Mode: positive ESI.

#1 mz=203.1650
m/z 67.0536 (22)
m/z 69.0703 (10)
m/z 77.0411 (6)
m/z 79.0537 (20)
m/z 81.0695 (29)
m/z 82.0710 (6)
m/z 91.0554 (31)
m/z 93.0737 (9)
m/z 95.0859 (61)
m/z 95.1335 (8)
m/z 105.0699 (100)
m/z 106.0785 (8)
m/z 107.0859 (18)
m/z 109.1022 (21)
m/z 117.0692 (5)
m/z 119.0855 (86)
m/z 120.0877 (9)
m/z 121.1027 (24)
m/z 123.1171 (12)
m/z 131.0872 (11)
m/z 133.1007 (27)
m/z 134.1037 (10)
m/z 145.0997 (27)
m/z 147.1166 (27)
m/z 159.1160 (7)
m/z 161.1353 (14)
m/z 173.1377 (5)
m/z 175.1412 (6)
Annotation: Composition C11H23O3+; not identified further. RT = 11.3 min.
Annotated peaks: 133.1007 C10H13+ (CH10O3 lost); 123.1171 C9H15+ (C2H8O3 lost); 121.1027 C9H13+ (C2H10O3 lost); 119.0855 C9H11+ (C2H12O3 lost); 109.1022 C8H13+ (C3H10O3 lost); 107.0859 C8H11+ (C3H12O3 lost); 105.0699 C8H9+ (C3H14O3 lost); 95.0859 C7H11+ (C4H12O3 lost); 91.0554 C7H7+ (C4H16O3 lost); 81.0695 C6H9+ (C5H14O3 lost); 79.0537 C6H7+ (C5H16O3 lost); 69.0703 C5H9+ (C6H14O3 lost); 67.0536 C5H7+ (C6H16O3 lost)

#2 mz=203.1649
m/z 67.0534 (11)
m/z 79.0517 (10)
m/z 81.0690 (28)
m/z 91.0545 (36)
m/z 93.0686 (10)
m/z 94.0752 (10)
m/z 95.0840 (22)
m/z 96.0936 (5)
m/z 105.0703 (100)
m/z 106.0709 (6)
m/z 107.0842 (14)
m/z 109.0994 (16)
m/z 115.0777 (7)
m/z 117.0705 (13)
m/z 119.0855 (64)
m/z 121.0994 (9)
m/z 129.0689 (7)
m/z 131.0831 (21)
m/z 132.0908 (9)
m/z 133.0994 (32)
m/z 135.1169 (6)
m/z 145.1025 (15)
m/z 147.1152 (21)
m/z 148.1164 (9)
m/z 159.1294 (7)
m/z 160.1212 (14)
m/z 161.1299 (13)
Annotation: Composition C11H23O3+; not identified further. RT = 11.8 min.
Annotated peaks: 135.1169 C10H15+ (CH8O3 lost); 133.0994 C10H13+ (CH10O3 lost); 121.0994 C9H13+ (C2H10O3 lost); 119.0855 C9H11+ (C2H12O3 lost); 109.0994 C8H13+ (C3H10O3 lost); 107.0842 C8H11+ (C3H12O3 lost); 105.0703 C8H9+ (C3H14O3 lost); 95.0840 C7H11+ (C4H12O3 lost); 93.0686 C7H9+ (C4H14O3 lost); 91.0545 C7H7+ (C4H16O3 lost); 81.0690 C6H9+ (C5H14O3 lost); 67.0534 C5H7+ (C6H16O3 lost)

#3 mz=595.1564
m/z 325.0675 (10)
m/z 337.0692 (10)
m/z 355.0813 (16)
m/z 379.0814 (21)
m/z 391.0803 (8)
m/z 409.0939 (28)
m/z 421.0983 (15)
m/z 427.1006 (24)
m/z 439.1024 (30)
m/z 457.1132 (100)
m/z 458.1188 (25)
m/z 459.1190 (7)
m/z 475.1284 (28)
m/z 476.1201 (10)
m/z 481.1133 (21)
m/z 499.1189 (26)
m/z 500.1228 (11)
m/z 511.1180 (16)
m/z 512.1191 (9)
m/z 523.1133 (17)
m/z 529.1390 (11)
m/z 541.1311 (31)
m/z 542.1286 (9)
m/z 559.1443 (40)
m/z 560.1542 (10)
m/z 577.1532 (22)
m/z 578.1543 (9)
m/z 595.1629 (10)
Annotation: Composition C27H31O15+; not identified further. RT = 4.4 min.
Annotated peaks: 595.1629 precursor; 577.1532 C27H29O14+ (H2O lost); 559.1443 C27H27O13+ (2 H2O lost); 541.1311 C27H25O12+ (3 H2O lost); 529.1390 C26H25O12+ (CH6O3 lost); 523.1133 C23H23O14+ (C4H8O lost); 511.1180 C26H23O11+ (CH8O4 lost); 499.1189 C25H23O11+ (C2H8O4 lost); 475.1284 C23H23O11+ (C4H8O4 lost); 427.1006 C22H19O9+ (C5H12O6 lost); 421.0983 C16H21O13+ (C11H10O2 lost); 409.0939 C15H21O13+ (C12H10O2 lost); 355.0813 C19H15O7+; 337.0692 C19H13O6+

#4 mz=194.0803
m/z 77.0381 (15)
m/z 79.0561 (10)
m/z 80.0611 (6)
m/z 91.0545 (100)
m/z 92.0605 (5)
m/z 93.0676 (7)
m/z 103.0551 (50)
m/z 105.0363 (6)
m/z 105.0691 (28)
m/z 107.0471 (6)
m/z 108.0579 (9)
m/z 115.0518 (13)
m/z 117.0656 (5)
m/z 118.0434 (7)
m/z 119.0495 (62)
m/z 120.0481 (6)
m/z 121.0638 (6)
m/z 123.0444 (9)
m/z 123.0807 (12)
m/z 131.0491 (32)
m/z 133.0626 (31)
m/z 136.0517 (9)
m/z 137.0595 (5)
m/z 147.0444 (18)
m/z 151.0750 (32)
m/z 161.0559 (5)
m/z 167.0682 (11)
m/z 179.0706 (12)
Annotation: Composition C10H12NO3+; not identified further. RT = 11.9 min.
Annotated peaks: 167.0682 C9H11O3+ (HCN lost); 151.0750 C9H11O2+ (HNCO lost); 147.0444 C9H7O2+ (CH5NO lost); 137.0595 C8H9O2+ (C2H3NO lost); 131.0491 C9H7O+ (CH5NO2 lost); 123.0807 C8H11O+ (C2HNO2 lost); 123.0444 C7H7O2+ (C3H5NO lost); 121.0638 C8H9O+ (C2H3NO2 lost); 119.0495 C8H7O+ (C2H5NO2 lost); 105.0691 C8H9+ (C2H3NO3 lost); 103.0551 C8H7+ (C2H5NO3 lost); 91.0545 C7H7+ (C3H5NO3 lost); 77.0381 C6H5+ (C4H7NO3 lost)

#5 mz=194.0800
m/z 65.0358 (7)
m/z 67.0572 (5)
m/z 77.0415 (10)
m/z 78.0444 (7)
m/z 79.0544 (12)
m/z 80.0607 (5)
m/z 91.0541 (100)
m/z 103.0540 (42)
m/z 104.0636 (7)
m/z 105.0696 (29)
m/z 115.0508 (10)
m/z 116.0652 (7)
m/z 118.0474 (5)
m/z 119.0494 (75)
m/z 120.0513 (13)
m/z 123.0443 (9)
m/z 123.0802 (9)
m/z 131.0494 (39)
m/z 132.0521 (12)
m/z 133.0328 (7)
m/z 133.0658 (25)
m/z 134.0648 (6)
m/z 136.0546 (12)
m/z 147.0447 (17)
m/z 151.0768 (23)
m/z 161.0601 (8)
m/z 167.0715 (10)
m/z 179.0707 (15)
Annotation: Composition C10H12NO3+; not identified further. RT = 11.9 min.
Annotated peaks: 167.0715 C9H11O3+ (HCN lost); 151.0768 C9H11O2+ (HNCO lost); 147.0447 C9H7O2+ (CH5NO lost); 133.0658 C9H9O+ (CH3NO2 lost); 131.0494 C9H7O+ (CH5NO2 lost); 123.0802 C8H11O+ (C2HNO2 lost); 123.0443 C7H7O2+ (C3H5NO lost); 119.0494 C8H7O+ (C2H5NO2 lost); 105.0696 C8H9+ (C2H3NO3 lost); 103.0540 C8H7+ (C2H5NO3 lost); 91.0541 C7H7+ (C3H5NO3 lost); 79.0544 C6H7+ (C4H5NO3 lost)

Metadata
Source: Eremophila spathulata
MS platform: micrOTOF-Q II
Run details: setting: eremean; phylogenetic clade: h11; material: leaf extract
Data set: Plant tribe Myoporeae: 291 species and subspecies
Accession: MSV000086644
